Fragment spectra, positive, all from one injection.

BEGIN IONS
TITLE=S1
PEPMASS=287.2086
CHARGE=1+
85.101 312 C6H13+
107.090 55
112.087 104 C5H10N3+
113.073 77
114.103 134 C5H12N3+
115.084 75
116.071 432 C5H10NO2+
130.099 120
134.059 63
144.081 96 C10H10N+
158.092 999 C6H12N3O2+
162.055 120
164.113 59
175.119 650 C6H15N4O2+
184.169 57 C11H22NO+
228.157 308
229.163 75
270.183 114
287.207 390 C13H27N4O3+ (precursor)
END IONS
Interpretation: Likely formula C13H26N4O3 ([M+H]+, ion C13H27N4O3+). Likely class: Carboxylic acids and derivatives. (p = 0.98). RT 204 s.

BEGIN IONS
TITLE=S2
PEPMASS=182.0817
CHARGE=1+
77.038 96 C6H5+ phenyl
91.054 999 C7H7+ benzyl/tropylium
92.058 73
94.043 72
95.050 323 C6H7O+ (piece *c1ccc(O)cc1)
97.969 88
107.050 191 C7H7O+ hydroxybenzyl
118.065 93
119.048 396 C8H7O+ loss of CH5NO2
120.052 38
120.952 40
123.043 398
128.937 45
136.076 477 C8H10NO+ tyrosine immonium
137.079 50
147.044 127
156.963 36
END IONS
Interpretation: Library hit: Tyrosine; C9H11NO3; [M+H]+; NC(Cc1ccc(O)cc1)C(=O)O. Compound class: Organic acids and derivatives / Carboxylic acids and derivatives. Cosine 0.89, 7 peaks. RT 39 s.

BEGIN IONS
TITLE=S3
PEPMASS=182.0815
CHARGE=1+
77.040 42
91.054 999 C7H7+ benzyl/tropylium
92.059 81
95.048 327
97.970 173
105.044 74
107.049 159 C7H7O+ hydroxybenzyl
109.066 55
113.963 50
119.048 512 C8H7O+ loss of CH5NO2
120.051 61
123.045 267
123.080 41
136.077 547
137.963 40
147.041 40
END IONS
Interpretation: [M+H]+ of Tyrosine (C9H11NO3); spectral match. NC(Cc1ccc(O)cc1)C(=O)O. (Carboxylic acids and derivatives). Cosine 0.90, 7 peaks. RT 29 s.

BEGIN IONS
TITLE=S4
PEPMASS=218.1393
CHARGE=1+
85.102 230 C6H13+
88.039 351 C3H6NO2+
95.085 79 C7H11+
106.050 999 C3H8NO3+
107.053 32
113.097 124
126.128 71 C8H16N+ loss of C2H4O4
154.123 247 C9H16NO+ loss of CH2O2 + H2O
200.126 35
201.116 33
END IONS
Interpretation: The ion is C10H20NO4+. Likely class: Carboxylic acids and derivatives. (p = 1.00). RT 239 s.

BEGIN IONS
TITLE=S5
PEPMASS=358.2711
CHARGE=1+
84.082 215 C5H10N+
85.101 62 C6H13+
100.051 52 C3H6N3O+
100.076 157 C5H10NO+
129.103 118 C6H13N2O+
130.087 575 C6H12NO2+
130.122 58 C7H16NO+
131.087 62
147.113 128 C6H15N2O2+
158.081 80 C7H12NO3+
166.122 132 C10H16NO+
168.139 40
183.146 42
184.133 99 C10H18NO2+
196.171 45
229.155 479 C11H21N2O3+
230.160 43
242.172 62
246.183 58
259.202 202 C13H27N2O3+ loss of C5H9NO
341.244 999 C18H33N2O4+ loss of NH3
342.245 188
358.275 140
END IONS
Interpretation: Ion formula probably C18H36N3O4+. (p = 0.78). RT 230 s.

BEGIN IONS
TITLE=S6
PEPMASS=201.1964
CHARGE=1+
85.101 147 C6H13+
88.076 43 C4H10NO+
91.055 31
95.084 77
113.096 580 C7H13O+ loss of C4H12N2
114.100 56
116.977 23
130.123 341 C7H16NO+ loss of C4H9N
140.957 35
142.122 47 C8H16NO+ loss of C3H9N
184.170 999 C11H22NO+ loss of NH3
185.173 152
201.198 28 C11H25N2O+ (precursor)
END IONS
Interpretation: Likely formula C11H24N2O ([M+H]+, ion C11H25N2O+). Likely class: Carboximidic acids and derivatives. (p = 0.99). RT 213 s.

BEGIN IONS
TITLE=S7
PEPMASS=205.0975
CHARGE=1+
91.055 87 C7H7+
115.054 199 C9H7+ loss of C2H6N2O2
116.057 31
117.059 135
118.065 999 C8H8N+ (piece *c1c[nH]c2ccccc12)
119.068 89
130.065 155 C9H8N+ indolylmethyl (quinolinium)
131.070 22
132.080 284 C9H10N+ (piece *Cc1c[nH]c2ccccc12)
133.084 30
142.065 229 C10H8N+ loss of CH5NO2
143.073 439 C10H9N+•
144.080 394 C10H10N+ loss of CH3NO2
145.083 68
146.060 879 C9H8NO+ loss of C2H5NO
147.064 93
155.060 58
159.092 143 C10H11N2+ tryptophan immonium
160.078 21
170.060 187 C11H8NO+ loss of H2O + NH3
188.072 125 C11H10NO2+ loss of NH3
END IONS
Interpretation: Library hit: Tryptophan; C11H12N2O2; [M+H]+; NC(Cc1c[nH]c2ccccc12)C(=O)O. Class: Indoles and derivatives. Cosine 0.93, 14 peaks. RT 103 s.

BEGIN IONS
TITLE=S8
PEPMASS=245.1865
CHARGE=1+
85.102 56 C6H13+ (piece *CCCCCC)
87.092 31
88.076 34 C4H10NO+
95.086 64 C7H11+
97.076 132 C5H9N2+
112.112 41
113.098 81
115.087 999 C5H11N2O+
116.071 670 C5H10NO2+ (piece *C(CCCN)C(=O)O)
130.124 58
133.097 84 C5H13N2O2+ (piece *NC(CCCN)C(=O)O)
138.127 32
182.156 56
209.161 36
228.163 119
END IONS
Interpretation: C12H24N2O3, seen as [M+H]+. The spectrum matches Ornithine-C7:0, CCCCCCC(=O)NC(CCCN)C(=O)O (MSI level 2). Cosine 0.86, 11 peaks. RT 199 s.

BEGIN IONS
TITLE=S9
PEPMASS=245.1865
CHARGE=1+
85.101 93 C6H13+ (piece *CCCCCC)
95.086 25 C7H11+
98.060 41 C5H8NO+
113.096 68 C7H13O+ (piece *C(=O)CCCCCC)
115.087 221 C5H11N2O+
116.070 999 C5H10NO2+ (piece *C(CCCN)C(=O)O)
117.074 44
130.123 92 C7H16NO+ (piece *NC(=O)CCCCCC)
133.097 105 C5H13N2O2+ (piece *NC(CCCN)C(=O)O)
182.154 86 C11H20NO+ loss of CH5NO2
228.161 66
245.186 48 C12H25N2O3+ (precursor)
END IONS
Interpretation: Level 2: Ornithine-C7:0 | C12H24N2O3 | [M+H]+ | CCCCCCC(=O)NC(CCCN)C(=O)O. RT 209 s.

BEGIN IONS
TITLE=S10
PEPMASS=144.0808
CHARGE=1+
77.038 22
89.040 44 C7H5+ loss of C3H5N
90.046 81 C7H6+•
91.054 256 C7H7+ loss of C3H3N
92.055 21
102.050 16
103.054 39 C8H7+ loss of C2H3N
104.048 22
105.046 23
115.054 629 C9H7+ loss of CH3N
116.058 162
117.066 388
118.063 69
126.046 17
127.054 114 C10H7+ loss of NH3
128.051 113
129.052 34
141.056 17
142.065 169
144.080 999 C10H10N+ (precursor)
END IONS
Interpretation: The ion is C10H10N+. Likely class: Indoles and derivatives. (p = 1.00). RT 130 s.

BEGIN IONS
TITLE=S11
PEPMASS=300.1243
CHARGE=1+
81.069 30
122.058 36
124.038 125
139.024 164
142.030 39
143.013 87
150.091 47 C9H12NO+
152.033 309
152.999 38
153.039 33
166.048 220 C6H9NNaO3+
171.045 44 C6H12NaO2S+
178.023 31
178.121 31
188.036 739 C5H11NNaO3S+
190.035 42
193.145 35
195.076 32
209.103 671
212.102 31
214.046 30
222.013 79
236.126 999 C11H19NNaO3+ loss of CH4OS
237.130 79
257.152 52
282.146 36
290.113 44
300.123 411 C12H23NNaO4S+ (precursor)
END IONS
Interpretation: Likely formula C12H23NO4S ([M+Na]+, ion C12H23NNaO4S+). Another ion of the same compound would help confirm this. (p = 0.91). RT 242 s.

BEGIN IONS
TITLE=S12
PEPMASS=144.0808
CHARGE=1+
89.039 58 C7H5+ loss of C3H5N
91.055 198 C7H7+ loss of C3H3N
115.054 775 C9H7+ loss of CH3N
116.058 160
117.059 650
118.062 58
127.053 186 C10H7+ loss of NH3
128.050 116 C9H6N+ loss of CH4
129.054 62
142.065 161
144.080 999 C10H10N+ (precursor)
END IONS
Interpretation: The ion is C10H10N+. Likely class: Indoles and derivatives. (p = 1.00). RT 128 s.

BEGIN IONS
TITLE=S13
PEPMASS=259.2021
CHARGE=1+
84.081 999 C5H10N+
85.084 36
85.099 62
102.089 22
113.095 52
129.102 191 C6H13N2O+
130.086 624 C6H12NO2+
130.121 31
147.113 166 C6H15N2O2+
148.119 25
170.152 33
196.170 26
198.935 21
234.950 52
259.200 45 C13H27N2O3+ (precursor)
END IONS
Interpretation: Likely formula C13H26N2O3 ([M+H]+, ion C13H27N2O3+). Likely class: Carboxylic acids and derivatives. (p = 0.94). RT 207 s.

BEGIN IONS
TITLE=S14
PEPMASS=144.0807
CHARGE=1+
77.038 22
89.038 66 C7H5+ loss of C3H5N
90.046 61
91.055 266 C7H7+ loss of C3H3N
102.047 23
103.054 39 C8H7+ loss of C2H3N
104.050 24
105.044 27
115.054 684 C9H7+ loss of CH3N
116.060 171
117.059 526
118.064 69
126.046 37
127.055 172 C10H7+ loss of NH3
128.050 145 C9H6N+ loss of CH4
129.055 73
134.061 16
142.065 143
144.081 999 C10H10N+ (precursor)
END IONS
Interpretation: The ion is C10H10N+. (p = 1.00). RT 135 s.

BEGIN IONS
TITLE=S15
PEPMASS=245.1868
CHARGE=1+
85.105 32
88.076 40 C4H10NO+
95.087 75
97.075 95
112.110 28
113.095 75
115.087 999 C5H11N2O+
116.070 909 C5H10NO2+ (piece *C(CCCN)C(=O)O)
117.071 31
130.123 88 C7H16NO+ (piece *NC(=O)CCCCCC)
133.096 41
138.131 29
181.170 45 C11H21N2+ loss of CH2O2 + H2O
182.156 60
209.165 96
227.178 23
228.160 381 C12H22NO3+ loss of NH3
END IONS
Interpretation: Neutral formula C12H24N2O3 ([M+H]+); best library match Ornithine-C7:0, SMILES CCCCCCC(=O)NC(CCCN)C(=O)O. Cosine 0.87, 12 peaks. RT 197 s.

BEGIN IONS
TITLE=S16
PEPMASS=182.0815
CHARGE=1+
77.039 57 C6H5+ phenyl
91.054 999 C7H7+ benzyl/tropylium
92.057 80
95.049 418 C6H7O+ (piece *c1ccc(O)cc1)
105.045 85
107.049 144 C7H7O+ hydroxybenzyl
109.064 40 C7H9O+ (piece *Cc1ccc(O)cc1)
117.057 24
118.065 59 C8H8N+ loss of CH2O2 + H2O
119.049 579 C8H7O+ loss of CH5NO2
120.053 57
123.044 431
124.046 32
136.076 619 C8H10NO+ tyrosine immonium
137.080 47
147.044 68 C9H7O2+ loss of H2O + NH3
165.055 23 C9H9O3+ loss of NH3
END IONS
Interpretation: [M+H]+, C9H11NO3, NC(Cc1ccc(O)cc1)C(=O)O, Tyrosine [level 2] Isomers are not excluded. Belongs to Organic acids and derivatives / Carboxylic acids and derivatives. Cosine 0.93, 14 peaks. RT 27 s.

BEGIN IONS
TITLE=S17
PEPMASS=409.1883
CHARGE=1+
118.065 47 C8H8N+
132.079 47
144.082 68
146.061 428 C9H8NO+
159.090 65
188.071 999 C11H10NO2+
189.073 108
205.098 93 C11H13N2O2+
END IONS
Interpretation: The ion is C22H25N4O4+. Likely class: Indoles and derivatives. (p = 0.99). RT 107 s.
Ranked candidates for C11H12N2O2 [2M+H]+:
- 0.30 Tryptophan, NC(Cc1c[nH]c2ccccc12)C(=O)O
- 0.70 not listed

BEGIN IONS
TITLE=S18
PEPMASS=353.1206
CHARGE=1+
85.102 30
102.984 24
113.096 90
120.011 145 C3H6NO2S+
120.995 127
122.027 187 C3H8NO2S+
138.128 70
151.984 296 C3H6NO2S2+
153.981 21
153.999 36 C3H8NO2S2+
177.998 41 C5H8NO2S2+
182.118 33
186.095 122 C9H16NOS+
195.025 37 C5H11N2O2S2+
232.101 999 C10H18NO3S+
233.104 111
234.115 71
241.032 181 C6H13N2O4S2+
END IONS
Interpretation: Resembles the [M+H]+ spectrum of a known compound (CCCCCC(C)NC(CSSCC(N)C(=O)O)C(=O)O, m/z 339.1407); the precursor differs by +O -H2. Likely C13H24N2O5S2, observed as [M+H]+. The formula is firmer than the structure. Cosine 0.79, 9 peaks. RT 224 s.

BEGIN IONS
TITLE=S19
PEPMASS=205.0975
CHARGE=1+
91.055 89 C7H7+
115.053 159 C9H7+ loss of C2H6N2O2
116.059 23
117.058 133
118.065 999 C8H8N+ (piece *c1c[nH]c2ccccc12)
119.068 84
130.065 145 C9H8N+ indolylmethyl (quinolinium)
131.069 22
132.081 268 C9H10N+ (piece *Cc1c[nH]c2ccccc12)
133.082 21
141.054 21
142.065 232 C10H8N+ loss of CH5NO2
143.073 413 C10H9N+•
144.080 468 C10H10N+ loss of CH3NO2
145.085 56
146.061 886 C9H8NO+ loss of C2H5NO
147.062 74
155.062 40
159.090 90
170.061 124
171.063 31
188.071 158 C11H10NO2+ loss of NH3
189.075 21
END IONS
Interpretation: Neutral formula C11H12N2O2 ([M+H]+); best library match Tryptophan, SMILES NC(Cc1c[nH]c2ccccc12)C(=O)O. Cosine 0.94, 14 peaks. RT 101 s.

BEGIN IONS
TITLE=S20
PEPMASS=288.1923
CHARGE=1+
85.101 94 C6H13+ (piece *CCCCCC)
86.060 20 C4H8NO+
95.087 26
113.071 797 C5H9N2O+
113.096 120 C7H13O+ (piece *C(=O)CCCCCC)
114.055 178 C5H8NO2+
115.086 107 C5H11N2O+
116.071 38 C5H10NO2+
130.122 32 C7H16NO+ (piece *NC(=O)CCCCCC)
141.066 24 C6H9N2O2+
142.049 23 C6H8NO3+
159.077 999 C6H11N2O3+ (piece *C(CCCNC(N)=O)C(=O)O)
160.081 52
271.166 21 C13H23N2O4+ loss of NH3
END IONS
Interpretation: Putatively Citrulline-C7:0 (C13H25N3O4, [M+H]+): CCCCCCC(=O)NC(CCCNC(N)=O)C(=O)O. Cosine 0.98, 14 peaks. RT 244 s.

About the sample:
Acquired on: maXis
Study design: Crude synthetic mixtures of N-acyl amides, made with fatty acids of different chain lengths and unsaturation, were analysed by LC-MS/MS. The spectra serve as reference standards for reverse metabolomics searches of public datasets. There is no biological comparison.
Preparation in this study: Fatty acids chemically coupled to amines; crude mixtures analysed by LC-MS/MS on a Bruker maXis Q-ToF in positive mode, Kinetex polar C18 column, water/acetonitrile with 0.1% formic acid gradient.
Sample: material: synthetic N-acyl amide mixture from C7:0 fatty acid; run type: standard; method: LC-MS/MS positive mode, maXis Q-ToF
Dataset: Synthetic mixtures of acyl amides
